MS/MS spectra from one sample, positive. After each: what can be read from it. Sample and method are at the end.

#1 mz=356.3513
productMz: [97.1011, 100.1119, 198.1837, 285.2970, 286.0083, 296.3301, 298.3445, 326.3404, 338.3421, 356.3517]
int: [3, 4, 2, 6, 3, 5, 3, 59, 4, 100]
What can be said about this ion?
C22H46NO2+; most likely C22H45NO2 as [M+H]+. No structure assigned. Estimated probability 0.97. Eluted at 41.4 min.
Peak assignments: 97.1011: C7H13+; 100.1119: C6H14N+; 296.3301: C20H42N+ loss of C2H4O2; 298.3445: C20H44N+ loss of C2H2O2; 326.3404: C21H44NO+ loss of CH2O; 338.3421: C22H44NO+ loss of H2O; 356.3517: precursor

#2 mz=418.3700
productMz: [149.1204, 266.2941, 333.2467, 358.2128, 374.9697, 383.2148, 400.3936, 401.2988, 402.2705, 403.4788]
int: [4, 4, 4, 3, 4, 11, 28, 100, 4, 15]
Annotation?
No confident match or formula. Eluted at 43.3 min.

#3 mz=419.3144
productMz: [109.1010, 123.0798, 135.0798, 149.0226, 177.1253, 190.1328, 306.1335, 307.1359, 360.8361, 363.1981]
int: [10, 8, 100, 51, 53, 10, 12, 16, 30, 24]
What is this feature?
Ion formula C26H43O4+; adduct and structure open. Likely class: Benzene and substituted derivatives. Estimated probability 0.92. Eluted at 36.4 min.
Peak assignments: 109.1010: C8H13+; 123.0798: C8H11O+; 135.0798: C9H11O+; 149.0226: C8H5O3+

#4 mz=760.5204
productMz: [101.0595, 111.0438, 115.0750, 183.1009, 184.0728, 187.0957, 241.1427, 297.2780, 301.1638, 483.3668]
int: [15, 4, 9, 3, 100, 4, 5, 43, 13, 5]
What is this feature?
[M+H]+ of PC O-36:8, C44H74NO7P (rule-based lipid annotation). Only the total of carbons and double bonds is known. Eluted at 35.2 min.
Peak assignments: 101.0595: C5H9O2+; 115.0750: C6H11O2+; 184.0728: C5H15NO4P+; 187.0957: C9H15O4+; 241.1427: C13H21O4+; 297.2780: C19H37O2+

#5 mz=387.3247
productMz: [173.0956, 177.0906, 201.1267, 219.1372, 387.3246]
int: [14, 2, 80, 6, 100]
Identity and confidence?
Best ion formula, uncertain: C26H43O2+. Estimated probability 0.64. Eluted at 38.8 min.
Peak assignments: 173.0956: C12H13O+; 201.1267: C14H17O+; 219.1372: C14H19O2+; 387.3246: precursor

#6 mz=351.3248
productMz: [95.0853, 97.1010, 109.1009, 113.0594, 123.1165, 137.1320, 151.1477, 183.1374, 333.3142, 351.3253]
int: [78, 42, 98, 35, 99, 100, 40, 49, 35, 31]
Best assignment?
Ion formula C23H43O2+; adduct and structure open. Estimated probability 0.98. Eluted at 34.5 min.
Peak assignments: 95.0853: C7H11+; 97.1010: C7H13+; 109.1009: C8H13+; 113.0594: C6H9O2+; 123.1165: C9H15+; 137.1320: C10H17+; 151.1477: C11H19+; 183.1374: C11H19O2+; 333.3142: C23H41O+ loss of H2O; 351.3253: precursor

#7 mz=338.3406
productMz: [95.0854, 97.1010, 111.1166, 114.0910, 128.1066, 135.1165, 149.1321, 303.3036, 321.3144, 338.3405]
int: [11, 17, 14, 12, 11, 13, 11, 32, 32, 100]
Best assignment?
C22H44NO+; most likely C22H43NO as [M+H]+. No structure assigned. Likely class: Fatty Acyls. Estimated probability 0.97. Eluted at 39.3 min.
Peak assignments: 95.0854: C7H11+; 97.1010: C7H13+; 111.1166: C8H15+; 114.0910: C6H12NO+; 128.1066: C7H14NO+; 135.1165: C10H15+; 149.1321: C11H17+; 303.3036: C22H39+ loss of H2O + NH3; 321.3144: C22H41O+ loss of NH3; 338.3405: precursor

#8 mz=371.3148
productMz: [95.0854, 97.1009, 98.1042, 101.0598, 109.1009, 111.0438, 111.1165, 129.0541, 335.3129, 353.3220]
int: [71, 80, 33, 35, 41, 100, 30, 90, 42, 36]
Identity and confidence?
C22H43O4+; most likely C22H42O4 as [M+H]+. No structure assigned. Likely class: Fatty Acyls. Estimated probability 0.96. Eluted at 33.1 min.
Peak assignments: 95.0854: C7H11+; 97.1009: C7H13+; 101.0598: C5H9O2+; 109.1009: C8H13+; 111.0438: C6H7O2+; 111.1165: C8H15+; 129.0541: C6H9O3+
Chance of each structure for C22H42O4 [M+H]+: Di(2-ethylhexyl) adipate, CCCCC(CC)COC(=O)CCCCC(=O)OCC(CC)CCCC: 0.15; 6-hexadecoxy-6-oxohexanoic acid, CCCCCCCCCCCCCCCCOC(=O)CCCCC(=O)O: 0.10; 6-(2-hexyldecoxy)-6-oxohexanoic acid, CCCCCCCCC(CCCCCC)COC(=O)CCCCC(=O)O: 0.04; Dioctyl adipate, CCCCCCCCOC(=O)CCCCC(=O)OCCCCCCCC: 0.03; not listed: 0.68

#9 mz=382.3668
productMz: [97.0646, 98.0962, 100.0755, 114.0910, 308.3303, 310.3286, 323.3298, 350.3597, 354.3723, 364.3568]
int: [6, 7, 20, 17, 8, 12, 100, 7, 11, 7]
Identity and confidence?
C24H48NO2+; most likely C24H47NO2 as [M+H]+. No structure assigned. Estimated probability 0.86. Eluted at 37.2 min.
Peak assignments: 97.0646: C6H9O+; 98.0962: C6H12N+; 100.0755: C5H10NO+; 114.0910: C6H12NO+; 308.3303: C21H42N+ loss of C3H6O2; 323.3298: C22H43O+ loss of C2H5NO; 354.3723: C23H48NO+ loss of CO; 364.3568: C24H46NO+ loss of H2O

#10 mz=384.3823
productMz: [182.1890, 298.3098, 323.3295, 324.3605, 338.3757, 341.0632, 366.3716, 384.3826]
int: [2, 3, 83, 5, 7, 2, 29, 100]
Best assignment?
C24H50NO2+; most likely C24H49NO2 as [M+H]+. No structure assigned. Estimated probability 0.81. Eluted at 39.4 min.
Peak assignments: 323.3295: C22H43O+ loss of C2H7NO; 324.3605: C22H46N+ loss of C2H4O2; 338.3757: C23H48N+ loss of CH2O2; 366.3716: C24H48NO+ loss of H2O; 384.3826: precursor
Chance of each structure for C24H49NO2 [M+H]+: NAE 22:0, CCCCCCCCCCCCCCCCCCCCCC(=O)NCCO: 0.29; not listed: 0.71

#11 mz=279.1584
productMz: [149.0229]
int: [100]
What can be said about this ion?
C16H22O4, [M+H]+: Dibutyl phthalate or an isomer (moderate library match). CCCCOC(=O)c1ccccc1C(=O)OCCCC. (Benzenoids > Benzene and substituted derivatives). Eluted at 32.5 min.
Peak assignments: 149.0229: C8H5O3+

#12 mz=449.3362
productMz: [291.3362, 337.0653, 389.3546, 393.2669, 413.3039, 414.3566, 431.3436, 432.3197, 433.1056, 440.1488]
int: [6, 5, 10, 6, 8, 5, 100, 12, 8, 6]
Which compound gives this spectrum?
No confident match or formula. Eluted at 40.5 min.

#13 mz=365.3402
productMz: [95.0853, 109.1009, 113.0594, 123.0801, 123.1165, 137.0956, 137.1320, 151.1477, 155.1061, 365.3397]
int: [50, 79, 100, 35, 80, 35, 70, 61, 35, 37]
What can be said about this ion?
Ion formula C24H45O2+; adduct and structure open. Estimated probability 0.96. Eluted at 36.5 min.
Peak assignments: 95.0853: C7H11+; 109.1009: C8H13+; 113.0594: C6H9O2+; 123.0801: C8H11O+; 123.1165: C9H15+; 137.0956: C9H13O+; 137.1320: C10H17+; 151.1477: C11H19+; 155.1061: C9H15O2+; 365.3397: precursor

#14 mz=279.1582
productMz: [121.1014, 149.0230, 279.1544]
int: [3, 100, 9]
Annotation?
Neutral formula C16H22O4 ([M+H]+); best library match Dibutyl phthalate, SMILES CCCCOC(=O)c1ccccc1C(=O)OCCCC. A positional isomer or stereoisomer could give the same spectrum. Belongs to Benzenoids > Benzene and substituted derivatives. Eluted at 40.4 min.
Peak assignments: 121.1014: C9H13+; 149.0230: C8H5O3+

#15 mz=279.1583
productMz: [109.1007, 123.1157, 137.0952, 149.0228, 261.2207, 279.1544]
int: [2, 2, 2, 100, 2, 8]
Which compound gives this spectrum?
Level 2: Dibutyl phthalate | C16H22O4 | [M+H]+ | CCCCOC(=O)c1ccccc1C(=O)OCCCC Regioisomers cannot be ruled out by MS2. (Benzenoids / Benzene and substituted derivatives). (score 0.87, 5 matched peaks). Eluted at 39.3 min.
Peak assignments: 109.1007: C8H13+; 123.1157: C9H15+; 137.0952: C9H13O+; 149.0228: C8H5O3+

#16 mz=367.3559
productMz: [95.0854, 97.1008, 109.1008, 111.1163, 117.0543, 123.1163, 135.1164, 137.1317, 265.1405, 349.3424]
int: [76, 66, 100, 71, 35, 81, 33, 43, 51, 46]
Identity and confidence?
C24H47O2+; most likely C24H46O2 as [M+H]+. No structure assigned. Estimated probability 0.87. Eluted at 39.5 min.
Peak assignments: 95.0854: C7H11+; 97.1008: C7H13+; 109.1008: C8H13+; 111.1163: C8H15+; 123.1163: C9H15+; 135.1164: C10H15+; 137.1317: C10H17+

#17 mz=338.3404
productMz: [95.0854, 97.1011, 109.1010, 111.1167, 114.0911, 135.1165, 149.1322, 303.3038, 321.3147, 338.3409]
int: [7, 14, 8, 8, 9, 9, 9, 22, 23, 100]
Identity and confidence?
C22H44NO+; most likely C22H43NO as [M+H]+. No structure assigned. Likely class: Fatty Acyls. Estimated probability 0.98. Eluted at 40.6 min.
Peak assignments: 95.0854: C7H11+; 97.1011: C7H13+; 109.1010: C8H13+; 111.1167: C8H15+; 114.0911: C6H12NO+; 135.1165: C10H15+; 149.1322: C11H17+; 303.3038: C22H39+ loss of H2O + NH3; 321.3147: C22H41O+ loss of NH3; 338.3409: precursor

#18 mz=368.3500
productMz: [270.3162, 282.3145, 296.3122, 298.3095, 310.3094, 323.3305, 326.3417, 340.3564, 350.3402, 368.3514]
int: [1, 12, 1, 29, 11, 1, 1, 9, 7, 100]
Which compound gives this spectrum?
Ion formula C23H46NO2+; adduct and structure open. Estimated probability 0.99. Eluted at 33.6 min.
Peak assignments: 282.3145: C19H40N+ loss of C4H6O2; 298.3095: C19H40NO+ loss of C4H6O; 310.3094: C20H40NO+ loss of C3H6O; 323.3305: C22H43O+ loss of CH3NO; 340.3564: C22H46NO+ loss of CO; 350.3402: C23H44NO+ loss of H2O; 368.3514: precursor

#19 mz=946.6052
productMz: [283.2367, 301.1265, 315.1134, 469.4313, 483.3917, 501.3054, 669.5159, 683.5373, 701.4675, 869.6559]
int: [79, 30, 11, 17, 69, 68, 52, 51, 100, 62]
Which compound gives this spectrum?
No confident match or formula. Eluted at 32.1 min.

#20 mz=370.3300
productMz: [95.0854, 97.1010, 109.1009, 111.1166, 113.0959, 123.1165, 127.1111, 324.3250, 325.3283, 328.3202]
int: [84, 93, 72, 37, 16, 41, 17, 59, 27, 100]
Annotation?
C22H44NO3+; most likely C22H43NO3 as [M+H]+. No structure assigned. Estimated probability 0.93. Eluted at 33.3 min.
Peak assignments: 95.0854: C7H11+; 97.1010: C7H13+; 109.1009: C8H13+; 111.1166: C8H15+; 113.0959: C7H13O+; 123.1165: C9H15+; 127.1111: C8H15O+; 324.3250: C21H42NO+ loss of CH2O2; 328.3202: C20H42NO2+ loss of C2H2O

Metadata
Species: Homo sapiens
Mass spectrometer: LTQ Orbitrap Velos
Preparation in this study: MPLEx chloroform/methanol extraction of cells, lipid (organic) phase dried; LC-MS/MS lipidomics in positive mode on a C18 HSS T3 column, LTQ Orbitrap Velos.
Treatment: icMERS-CoV infection
Time: 0 h
Method: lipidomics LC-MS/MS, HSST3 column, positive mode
Material: primary lung fibroblasts
Dataset: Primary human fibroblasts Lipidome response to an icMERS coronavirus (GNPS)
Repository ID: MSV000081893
